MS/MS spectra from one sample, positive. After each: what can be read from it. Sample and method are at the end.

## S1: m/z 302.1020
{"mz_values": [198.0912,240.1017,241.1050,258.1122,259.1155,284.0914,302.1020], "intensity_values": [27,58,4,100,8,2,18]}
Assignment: Level 4: C16H15NO5 | [M+H]+. It comes off at 79 s.
Peak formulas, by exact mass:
  198.0912 C13H12NO+
  240.1017 C15H14NO2+ loss of CH2O3
  258.1122 C15H16NO3+ loss of CO2
  302.1020 C16H16NO5+ precursor

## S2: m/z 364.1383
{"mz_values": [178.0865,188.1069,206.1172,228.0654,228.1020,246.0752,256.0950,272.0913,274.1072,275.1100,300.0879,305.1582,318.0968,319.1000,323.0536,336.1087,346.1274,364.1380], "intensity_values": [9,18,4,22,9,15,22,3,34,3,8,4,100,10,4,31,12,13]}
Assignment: Likely formula C18H21NO7 ([M+H]+, ion C18H22NO7+). Estimated probability 0.94. It comes off at 158 s.
Peak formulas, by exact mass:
  178.0865 C10H12NO2+
  188.1069 C12H14NO+
  228.0654 C13H10NO3+
  228.1020 C14H14NO2+
  246.0752 C13H12NO4+
  274.1072 C15H16NO4+ loss of C3H6O3
  318.0968 C16H16NO6+ loss of C2H6O
  346.1274 C18H20NO6+ loss of H2O
  364.1380 C18H22NO7+ precursor

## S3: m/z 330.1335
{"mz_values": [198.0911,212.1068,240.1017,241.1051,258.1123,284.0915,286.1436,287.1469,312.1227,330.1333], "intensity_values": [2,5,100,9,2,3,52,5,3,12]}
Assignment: Likely formula C18H19NO5 ([M+H]+, ion C18H20NO5+). Estimated probability 0.74. It comes off at 168 s.
Peak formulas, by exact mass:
  212.1068 C14H14NO+
  240.1017 C15H14NO2+ loss of C3H6O3
  286.1436 C17H20NO3+ loss of CO2
  330.1333 C18H20NO5+ precursor

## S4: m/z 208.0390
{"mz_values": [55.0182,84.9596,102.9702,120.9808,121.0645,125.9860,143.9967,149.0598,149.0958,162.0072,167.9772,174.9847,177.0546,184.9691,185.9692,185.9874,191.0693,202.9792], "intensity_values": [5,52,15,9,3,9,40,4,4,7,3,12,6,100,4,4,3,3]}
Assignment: Not annotated. It comes off at 113 s.

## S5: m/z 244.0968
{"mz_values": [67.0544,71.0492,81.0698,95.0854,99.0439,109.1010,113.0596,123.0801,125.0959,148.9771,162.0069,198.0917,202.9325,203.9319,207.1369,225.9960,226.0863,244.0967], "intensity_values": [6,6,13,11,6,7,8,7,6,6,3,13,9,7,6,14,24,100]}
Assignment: The ion is C14H14NO3+. Estimated probability 0.92. It comes off at 40 s.
Peak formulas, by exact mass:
  67.0544 C5H7+
  71.0492 C4H7O+
  81.0698 C6H9+
  99.0439 C5H7O2+
  113.0596 C6H9O2+
  123.0801 C8H11O+
  198.0917 C13H12NO+ loss of CH2O2
  226.0863 C14H12NO2+ loss of H2O
  244.0967 C14H14NO3+ precursor

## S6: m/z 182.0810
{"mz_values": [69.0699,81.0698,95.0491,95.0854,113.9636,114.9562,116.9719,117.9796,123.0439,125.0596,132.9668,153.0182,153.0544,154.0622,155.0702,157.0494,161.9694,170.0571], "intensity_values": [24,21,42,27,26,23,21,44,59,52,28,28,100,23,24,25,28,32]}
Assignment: The ion is C9H12NO3+. Estimated probability 0.99. It comes off at 12 s.
Peak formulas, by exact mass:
  69.0699 C5H9+
  81.0698 C6H9+
  95.0491 C6H7O+ loss of C3H5NO2
  95.0854 C7H11+ loss of C2HNO3
  123.0439 C7H7O2+ loss of C2H5NO
  125.0596 C7H9O2+ loss of C2H3NO
  153.0544 C8H9O3+ loss of CH3N
  154.0622 C8H10O3+•
  155.0702 C8H11O3+ loss of HCN

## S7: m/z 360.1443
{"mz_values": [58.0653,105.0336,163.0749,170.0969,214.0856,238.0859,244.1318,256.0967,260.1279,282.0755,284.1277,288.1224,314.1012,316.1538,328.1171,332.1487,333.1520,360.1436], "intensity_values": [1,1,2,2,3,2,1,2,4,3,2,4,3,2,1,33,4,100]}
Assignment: The ion is C19H22NO6+. Estimated probability 0.99. It comes off at 165 s.
Peak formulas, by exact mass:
  58.0653 C3H8N+
  163.0749 C10H11O2+
  170.0969 C12H12N+
  214.0856 C13H12NO2+
  238.0859 C15H12NO2+
  256.0967 C15H14NO3+
  260.1279 C15H18NO3+
  282.0755 C16H12NO4+ loss of C3H10O2
  284.1277 C17H18NO3+ loss of C2H4O3
  288.1224 C16H18NO4+ loss of C3H4O2
  314.1012 C17H16NO5+ loss of C2H6O
  316.1538 C18H22NO4+ loss of CO2
  328.1171 C18H18NO5+ loss of CH4O
  332.1487 C18H22NO5+ loss of CO
  360.1436 C19H22NO6+ precursor

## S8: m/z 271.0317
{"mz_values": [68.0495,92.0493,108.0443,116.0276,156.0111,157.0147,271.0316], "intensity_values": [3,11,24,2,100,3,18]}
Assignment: sulfamethizole, C9H10N4O2S2, [M+H]+, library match (level 2). SMILES Cc1nnc(NS(=O)(=O)c2ccc(N)cc2)s1 Regioisomers cannot be ruled out by MS2. (Benzenoids / Benzene and substituted derivatives). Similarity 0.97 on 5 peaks. It comes off at 151 s.
Peak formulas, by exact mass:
  92.0493 C6H6N+
  108.0443 C6H6NO+
  116.0276 C3H6N3S+
  156.0111 C6H6NO2S+
  271.0316 C9H11N4O2S2+ precursor

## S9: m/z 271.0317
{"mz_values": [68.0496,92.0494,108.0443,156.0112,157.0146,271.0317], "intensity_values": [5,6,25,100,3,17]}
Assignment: Putatively sulfamethizole (C9H10N4O2S2, [M+H]+): Cc1nnc(NS(=O)(=O)c2ccc(N)cc2)s1 No standard was run, so an isomer is possible. Class: Benzene and substituted derivatives. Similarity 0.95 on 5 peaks. It comes off at 172 s.
Peak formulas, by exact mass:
  92.0494 C6H6N+
  108.0443 C6H6NO+
  156.0112 C6H6NO2S+
  271.0317 C9H11N4O2S2+ precursor

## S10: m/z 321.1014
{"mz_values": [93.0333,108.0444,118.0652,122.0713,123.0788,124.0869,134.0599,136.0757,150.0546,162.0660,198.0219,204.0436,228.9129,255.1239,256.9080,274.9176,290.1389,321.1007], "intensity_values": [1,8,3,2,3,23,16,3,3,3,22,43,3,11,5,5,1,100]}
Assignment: [M+H]+ of C14H16N4O3S. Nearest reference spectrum N4-Acetylsulfamethazine, CC(O)=Nc1ccc(S(=O)(=O)Nc2nc(C)cc(C)n2)cc1; the fit is partial, so an isomer is as likely. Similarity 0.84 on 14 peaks. It comes off at 173 s.
Peak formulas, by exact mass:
  118.0652 C8H8N+
  122.0713 C6H8N3+
  124.0869 C6H10N3+
  134.0599 C8H8NO+
  136.0757 C8H10NO+
  150.0546 C8H8NO2+
  162.0660 C8H8N3O+
  198.0219 C8H8NO3S+
  204.0436 C6H10N3O3S+
  255.1239 C14H15N4O+ loss of H2O2S
  321.1007 C14H17N4O3S+ precursor

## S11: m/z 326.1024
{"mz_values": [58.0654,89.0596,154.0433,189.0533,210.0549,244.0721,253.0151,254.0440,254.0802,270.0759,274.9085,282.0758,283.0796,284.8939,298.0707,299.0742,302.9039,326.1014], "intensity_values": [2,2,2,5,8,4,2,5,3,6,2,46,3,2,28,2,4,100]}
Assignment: The ion is C18H16NO5+. Estimated probability 0.95. It comes off at 169 s.
Peak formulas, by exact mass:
  210.0549 C13H8NO2+
  254.0440 C14H8NO4+ loss of C4H8O
  254.0802 C15H12NO3+ loss of C3H4O2
  270.0759 C15H12NO4+ loss of C3H4O
  282.0758 C16H12NO4+ loss of C2H4O
  298.0707 C16H12NO5+ loss of C2H4
  326.1014 C18H16NO5+ precursor

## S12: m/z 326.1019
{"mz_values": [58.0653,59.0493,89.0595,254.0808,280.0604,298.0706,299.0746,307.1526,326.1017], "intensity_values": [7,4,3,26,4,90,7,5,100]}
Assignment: Likely formula C18H15NO5 ([M+H]+, ion C18H16NO5+). Estimated probability 0.78. It comes off at 221 s.
Peak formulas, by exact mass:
  58.0653 C3H8N+
  59.0493 C3H7O+
  254.0808 C15H12NO3+ loss of C3H4O2
  280.0604 C16H10NO4+ loss of C2H6O
  298.0706 C16H12NO5+ loss of C2H4
  326.1017 C18H16NO5+ precursor

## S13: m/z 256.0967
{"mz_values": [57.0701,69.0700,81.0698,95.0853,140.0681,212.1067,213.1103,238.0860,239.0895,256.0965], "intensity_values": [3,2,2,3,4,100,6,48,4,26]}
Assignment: Likely formula C15H13NO3 ([M+H]+, ion C15H14NO3+). Estimated probability 0.95. It comes off at 111 s.
Peak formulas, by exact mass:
  212.1067 C14H14NO+ loss of CO2
  238.0860 C15H12NO2+ loss of H2O
  256.0965 C15H14NO3+ precursor

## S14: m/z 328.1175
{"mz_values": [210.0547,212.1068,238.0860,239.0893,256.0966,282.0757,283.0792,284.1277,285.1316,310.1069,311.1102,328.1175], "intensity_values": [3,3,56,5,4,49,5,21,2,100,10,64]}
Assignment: Likely formula C18H17NO5 ([M+H]+, ion C18H18NO5+). Estimated probability 0.98. It comes off at 155 s.
Peak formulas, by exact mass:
  238.0860 C15H12NO2+ loss of C3H6O3
  282.0757 C16H12NO4+ loss of C2H6O
  284.1277 C17H18NO3+ loss of CO2
  310.1069 C18H16NO4+ loss of H2O
  328.1175 C18H18NO5+ precursor

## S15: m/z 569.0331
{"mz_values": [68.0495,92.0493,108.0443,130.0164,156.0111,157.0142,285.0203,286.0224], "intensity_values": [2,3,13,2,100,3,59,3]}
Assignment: The ion is C20H19Cl2N8O4S2+. Estimated probability 1.00. It comes off at 178 s.
Peak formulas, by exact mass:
  108.0443 C6H6NO+

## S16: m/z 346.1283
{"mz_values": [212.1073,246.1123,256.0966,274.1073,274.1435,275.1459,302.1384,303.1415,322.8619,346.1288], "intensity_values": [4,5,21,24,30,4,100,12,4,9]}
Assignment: The ion is C18H20NO6+. Estimated probability 0.97. It comes off at 66 s.
Peak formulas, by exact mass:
  212.1073 C14H14NO+
  246.1123 C14H16NO3+
  256.0966 C15H14NO3+ loss of C3H6O3
  274.1073 C15H16NO4+ loss of C3H4O2
  274.1435 C16H20NO3+ loss of C2O3
  302.1384 C17H20NO4+ loss of CO2
  346.1288 C18H20NO6+ precursor

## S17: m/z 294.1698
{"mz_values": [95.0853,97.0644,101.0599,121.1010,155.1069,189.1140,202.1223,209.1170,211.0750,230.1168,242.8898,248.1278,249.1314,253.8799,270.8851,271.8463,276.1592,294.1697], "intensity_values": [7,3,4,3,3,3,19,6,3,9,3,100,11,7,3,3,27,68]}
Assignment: The ion is C16H24NO4+. Estimated probability 0.99. It comes off at 46 s.
Peak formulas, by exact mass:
  95.0853 C7H11+
  202.1223 C13H16NO+ loss of C3H8O3
  209.1170 C12H17O3+ loss of C4H7NO
  230.1168 C14H16NO2+ loss of C2H8O2
  248.1278 C14H18NO3+ loss of C2H6O
  276.1592 C16H22NO3+ loss of H2O
  294.1697 C16H24NO4+ precursor

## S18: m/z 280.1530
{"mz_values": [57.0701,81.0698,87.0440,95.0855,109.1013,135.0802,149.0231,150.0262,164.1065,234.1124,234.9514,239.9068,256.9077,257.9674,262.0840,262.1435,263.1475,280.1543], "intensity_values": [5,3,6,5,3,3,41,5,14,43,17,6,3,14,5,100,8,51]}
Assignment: The ion is C15H22NO4+. Estimated probability 1.00. It comes off at 82 s.
Peak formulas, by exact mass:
  57.0701 C4H9+
  87.0440 C4H7O2+
  95.0855 C7H11+
  149.0231 C8H5O3+
  164.1065 C10H14NO+
  234.1124 C13H16NO3+ loss of C2H6O
  262.1435 C15H20NO3+ loss of H2O
  280.1543 C15H22NO4+ precursor

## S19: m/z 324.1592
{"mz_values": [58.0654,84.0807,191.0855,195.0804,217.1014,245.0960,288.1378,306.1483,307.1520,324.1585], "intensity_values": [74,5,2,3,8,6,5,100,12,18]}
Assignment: The ion is C20H22NO3+. Estimated probability 0.99. It comes off at 218 s.
Peak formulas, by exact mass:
  58.0654 C3H8N+
  84.0807 C5H10N+
  217.1014 C17H13+
  245.0960 C18H13O+ loss of C2H9NO2
  288.1378 C20H18NO+ loss of 2 H2O
  306.1483 C20H20NO2+ loss of H2O
  324.1585 C20H22NO3+ precursor

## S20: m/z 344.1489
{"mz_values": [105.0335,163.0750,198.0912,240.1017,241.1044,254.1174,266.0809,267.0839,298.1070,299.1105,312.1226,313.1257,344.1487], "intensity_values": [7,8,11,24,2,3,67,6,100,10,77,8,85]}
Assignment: Likely formula C19H21NO5 ([M+H]+, ion C19H22NO5+). Estimated probability 0.92. It comes off at 200 s.
Peak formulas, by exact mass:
  105.0335 C7H5O+
  163.0750 C10H11O2+
  198.0912 C13H12NO+
  240.1017 C15H14NO2+
  266.0809 C16H12NO3+ loss of C3H10O2
  298.1070 C17H16NO4+ loss of C2H6O
  312.1226 C18H18NO4+ loss of CH4O
  344.1487 C19H22NO5+ precursor

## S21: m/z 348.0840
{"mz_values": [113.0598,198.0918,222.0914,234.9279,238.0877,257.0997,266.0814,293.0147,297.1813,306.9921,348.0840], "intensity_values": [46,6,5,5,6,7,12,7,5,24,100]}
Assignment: The ion is C18H15NNaO5+. This ion alone may not settle the call. Estimated probability 0.93. It comes off at 170 s.
Peak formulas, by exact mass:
  113.0598 C6H9O2+
  198.0918 C13H12NO+
  222.0914 C15H12NO+
  266.0814 C16H12NO3+ loss of C2H3NaO2
  348.0840 C18H15NNaO5+ precursor

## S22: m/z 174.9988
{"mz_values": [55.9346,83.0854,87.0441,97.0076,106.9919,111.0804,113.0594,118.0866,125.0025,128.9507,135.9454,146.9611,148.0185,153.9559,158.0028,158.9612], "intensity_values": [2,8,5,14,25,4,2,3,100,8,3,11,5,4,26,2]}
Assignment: Unassigned. It comes off at 116 s.

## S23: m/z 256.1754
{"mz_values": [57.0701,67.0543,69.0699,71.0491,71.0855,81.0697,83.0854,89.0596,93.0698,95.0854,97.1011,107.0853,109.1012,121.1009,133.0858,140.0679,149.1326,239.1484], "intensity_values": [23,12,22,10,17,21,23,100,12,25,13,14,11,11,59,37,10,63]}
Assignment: Likely formula C10H22O6 ([M+NH4]+, ion C10H26NO6+). Estimated probability 0.98. It comes off at 50 s.
Chance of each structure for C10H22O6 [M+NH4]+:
  pentaethylene glycol, OCCOCCOCCOCCOCCO, p=0.10
  something else, p=0.90
Peak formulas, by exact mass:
  57.0701 C4H9+
  67.0543 C5H7+
  69.0699 C5H9+
  71.0491 C4H7O+
  71.0855 C5H11+
  81.0697 C6H9+
  83.0854 C6H11+
  89.0596 C4H9O2+
  93.0698 C7H9+
  95.0854 C7H11+
  97.1011 C7H13+
  107.0853 C8H11+
  109.1012 C8H13+
  121.1009 C9H13+
  133.0858 C6H13O3+
  239.1484 C10H23O6+ loss of NH3

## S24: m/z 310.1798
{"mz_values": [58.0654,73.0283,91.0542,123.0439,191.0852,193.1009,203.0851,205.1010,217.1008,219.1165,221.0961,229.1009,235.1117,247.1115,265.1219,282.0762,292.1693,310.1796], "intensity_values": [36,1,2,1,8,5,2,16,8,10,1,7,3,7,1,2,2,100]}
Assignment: The ion is C20H24NO2+. Estimated probability 1.00. It comes off at 213 s.
Peak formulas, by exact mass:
  58.0654 C3H8N+
  91.0542 C7H7+
  191.0852 C15H11+
  193.1009 C15H13+
  205.1010 C16H13+
  217.1008 C17H13+ loss of C3H11NO2
  219.1165 C17H15+ loss of C3H9NO2
  229.1009 C18H13+ loss of C2H11NO2
  235.1117 C17H15O+ loss of C3H9NO
  247.1115 C18H15O+ loss of C2H9NO
  265.1219 C18H17O2+ loss of C2H7N
  292.1693 C20H22NO+ loss of H2O
  310.1796 C20H24NO2+ precursor

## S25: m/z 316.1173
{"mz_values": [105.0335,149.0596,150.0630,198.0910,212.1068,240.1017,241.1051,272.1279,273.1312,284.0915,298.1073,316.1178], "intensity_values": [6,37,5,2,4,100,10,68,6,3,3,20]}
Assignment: Likely formula C17H17NO5 ([M+H]+, ion C17H18NO5+). Estimated probability 0.89. It comes off at 141 s.
Peak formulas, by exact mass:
  105.0335 C7H5O+
  149.0596 C9H9O2+
  212.1068 C14H14NO+
  240.1017 C15H14NO2+ loss of C2H4O3
  272.1279 C16H18NO3+ loss of CO2
  316.1178 C17H18NO5+ precursor

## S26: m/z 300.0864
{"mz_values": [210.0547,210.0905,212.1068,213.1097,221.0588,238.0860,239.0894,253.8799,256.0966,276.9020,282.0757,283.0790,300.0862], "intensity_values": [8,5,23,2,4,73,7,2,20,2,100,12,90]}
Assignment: Likely formula C16H13NO5 ([M+H]+, ion C16H14NO5+). Estimated probability 0.91. It comes off at 41 s.
Peak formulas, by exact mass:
  210.0547 C13H8NO2+ loss of C3H6O3
  210.0905 C14H12NO+ loss of C2H2O4
  212.1068 C14H14NO+ loss of C2O4
  221.0588 C15H9O2+ loss of CH5NO3
  238.0860 C15H12NO2+ loss of CH2O3
  256.0966 C15H14NO3+ loss of CO2
  282.0757 C16H12NO4+ loss of H2O
  300.0862 C16H14NO5+ precursor

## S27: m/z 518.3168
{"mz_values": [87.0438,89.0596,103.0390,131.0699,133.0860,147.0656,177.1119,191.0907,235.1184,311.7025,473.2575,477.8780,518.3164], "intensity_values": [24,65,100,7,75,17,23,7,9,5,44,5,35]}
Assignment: Likely formula C22H44O12 ([M+NH4]+, ion C22H48NO12+). Estimated probability 0.93. It comes off at 185 s.
Chance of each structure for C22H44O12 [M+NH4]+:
  CCOC(=O)COCCOCCOCCOCCOCCOCCOCCOCCOCCO (in silico), p=0.20
  COC(=O)CCOCCOCCOCCOCCOCCOCCOCCOCCOCCO, p=0.03
  something else, p=0.77
Peak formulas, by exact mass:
  87.0438 C4H7O2+
  89.0596 C4H9O2+
  103.0390 C4H7O3+
  131.0699 C6H11O3+
  133.0860 C6H13O3+
  147.0656 C6H11O4+
  177.1119 C8H17O4+
  191.0907 C8H15O5+
  235.1184 C10H19O6+
  473.2575 C20H41O12+ loss of C2H7N
  518.3164 C22H48NO12+ precursor

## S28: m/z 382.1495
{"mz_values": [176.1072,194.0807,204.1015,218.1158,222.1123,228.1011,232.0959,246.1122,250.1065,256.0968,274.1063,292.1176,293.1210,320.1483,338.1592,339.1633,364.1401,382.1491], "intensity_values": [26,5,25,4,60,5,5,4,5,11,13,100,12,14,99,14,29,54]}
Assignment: Likely formula C18H23NO8 ([M+H]+, ion C18H24NO8+). Estimated probability 0.87. It comes off at 201 s.
Peak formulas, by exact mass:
  176.1072 C11H14NO+
  194.0807 C10H12NO3+
  204.1015 C12H14NO2+
  222.1123 C12H16NO3+
  228.1011 C14H14NO2+
  232.0959 C13H14NO3+
  246.1122 C14H16NO3+
  250.1065 C13H16NO4+
  256.0968 C15H14NO3+
  274.1063 C15H16NO4+
  292.1176 C15H18NO5+ loss of C3H6O3
  320.1483 C17H22NO5+ loss of CH2O3
  338.1592 C17H24NO6+ loss of CO2
  382.1491 C18H24NO8+ precursor

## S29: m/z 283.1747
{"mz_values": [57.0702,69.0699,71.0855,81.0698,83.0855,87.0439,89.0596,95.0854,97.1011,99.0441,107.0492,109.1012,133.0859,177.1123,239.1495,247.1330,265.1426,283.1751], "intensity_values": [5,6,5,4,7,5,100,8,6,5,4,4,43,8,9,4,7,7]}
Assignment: The ion is C12H27O7+. Class: Organooxygen compounds. Estimated probability 1.00. It comes off at 92 s.
Peak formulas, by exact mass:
  57.0702 C4H9+
  69.0699 C5H9+
  71.0855 C5H11+
  81.0698 C6H9+
  83.0855 C6H11+
  87.0439 C4H7O2+
  89.0596 C4H9O2+
  95.0854 C7H11+
  97.1011 C7H13+
  99.0441 C5H7O2+
  107.0492 C7H7O+
  109.1012 C8H13+
  133.0859 C6H13O3+
  177.1123 C8H17O4+
  239.1495 C10H23O6+ loss of C2H4O
  283.1751 C12H27O7+ precursor

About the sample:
Acquired on: Q Exactive
Preparation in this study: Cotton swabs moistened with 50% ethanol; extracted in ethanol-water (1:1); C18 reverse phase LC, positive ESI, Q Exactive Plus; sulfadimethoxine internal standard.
Sample metadata: method: C18 positive ESI Q Exactive Plus; run type: standard
Study: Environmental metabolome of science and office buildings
